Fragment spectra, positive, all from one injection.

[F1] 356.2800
strong (>30%): 356.2796 [C20H38NO4+ (precursor)]
medium (5-30%): 58.9610 60.0448 [C2H6NO+] 67.0547 [C5H7+] 81.0702 [C6H9+] 95.0857 [C7H11+] 109.1015 [C8H13+] 161.1739 314.2667 326.4071
Call: Composition C20H38NO4+; not identified further. Observed at 5.3 min.

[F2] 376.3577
strong (>30%): 91.0546 [C7H7+] 376.3582 [C25H46NO+ (precursor)]
medium (5-30%): 58.0657 [C3H8N+] 268.3013 [C18H38N+] 284.2955 [C18H38NO+ (C7H8 lost)] 323.9798
Call: Likely formula C25H46NO ([M]+, ion C25H46NO+). Class: Benzene and substituted derivatives. Observed at 5.9 min.
Chance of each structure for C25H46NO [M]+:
  C[N+](C)(CCCCCCCCCCCCCCCCO)Cc1ccccc1 (in silico), p=18%
  not listed, p=82%

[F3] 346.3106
strong (>30%): 211.2061 [C14H27O+]
medium (5-30%): 71.0496 [C4H7O+] 81.0702 [C6H9+] 91.0544 [C7H7+] 95.0858 [C7H11+] 109.1012 [C8H13+] 136.1126 [C9H14N+] 172.9430 212.2100 346.3111 [C23H40NO+ (precursor)]
weak (<5%): 67.0546 [C5H7+]
Call: Likely formula C23H40NO ([M]+, ion C23H40NO+). Class: Benzene and substituted derivatives. Observed at 5.9 min.
Chance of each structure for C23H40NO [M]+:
  CCCCCCCCCCC(=O)CCC[N+](C)(C)Cc1ccccc1 (in silico), p=17%
  not listed, p=83%

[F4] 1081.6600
strong (>30%): 104.1071 [C5H14NO+]
medium (5-30%): 86.0967 [C5H12N+] 459.2493 518.3220
Call: Composition C52H104KN2O14P2+; not identified further. This ion alone may not settle the call. Observed at 6.3 min.

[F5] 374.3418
strong (>30%): 239.2373 [C16H31O+]
medium (5-30%): 71.0495 [C4H7O+] 81.0701 [C6H9+] 95.0855 [C7H11+] 109.1010 [C8H13+] 136.1122 [C9H14N+] 374.3427 [C25H44NO+ (precursor)]
weak (<5%): 91.0544 [C7H7+] 240.2404
Call: Likely formula C25H44NO ([M]+, ion C25H44NO+). Observed at 6.5 min.
Chance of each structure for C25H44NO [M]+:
  CCCCCCCCCCCC(=O)CCCC[N+](C)(C)Cc1ccccc1 (in silico), p=15%
  CCCCCCCCCCCCC(=O)CCC[N+](C)(C)Cc1ccccc1 (in silico), p=6%
  not listed, p=79%

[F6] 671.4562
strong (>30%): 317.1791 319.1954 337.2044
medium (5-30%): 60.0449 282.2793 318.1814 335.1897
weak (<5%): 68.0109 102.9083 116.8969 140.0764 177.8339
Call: Unassigned. Observed at 7.5 min.

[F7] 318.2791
strong (>30%): 136.0758 [C8H10NO+]
medium (5-30%): 57.0704 [C4H9+] 71.0859 [C5H11+] 318.2792 [C21H36NO+ (precursor)]
weak (<5%): 94.0654 [C6H8N+] 137.0795
Call: Composition C21H36NO+; not identified further. Observed at 7.9 min.

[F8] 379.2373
strong (>30%): 251.0819 [C15H11N2O2+] 308.1518 [C19H20N2O2+•] 379.2388 [C24H31N2O2+ (precursor)]
medium (5-30%): 184.0738 252.0864 309.1576 321.1618
weak (<5%): 86.0966 [C5H12N+] 256.0028 322.1633
Call: Likely formula C24H30N2O2 ([M+H]+, ion C24H31N2O2+). Class: Anthracenes. Observed at 8.8 min.
Chance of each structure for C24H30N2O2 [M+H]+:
  1,4-bis(pentylamino)anthracene-9,10-dione, CCCCCNc1ccc(NCCCCC)c2c1C(=O)c1ccccc1C2=O, p=48%
  1,4-bis(3-methylbutylamino)anthracene-9,10-dione, CC(C)CCNc1ccc(NCCC(C)C)c2c1C(=O)c1ccccc1C2=O, p=5%
  1,4-bis(2-methylbutylamino)anthracene-9,10-dione, CCC(C)CNc1ccc(NCC(C)CC)c2c1C(=O)c1ccccc1C2=O, p=4%
  1,5-bis(pentylamino)anthracene-9,10-dione, CCCCCNc1cccc2c1C(=O)c1cccc(NCCCCC)c1C2=O, p=3%
  not listed, p=40%

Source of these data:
Sample origin: Mus musculus
Instrument: Q Exactive
Method: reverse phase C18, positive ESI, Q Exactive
Extract: methanol-water (1:1)
Data set: ABX 3D Mouse Plates 1-16
Repository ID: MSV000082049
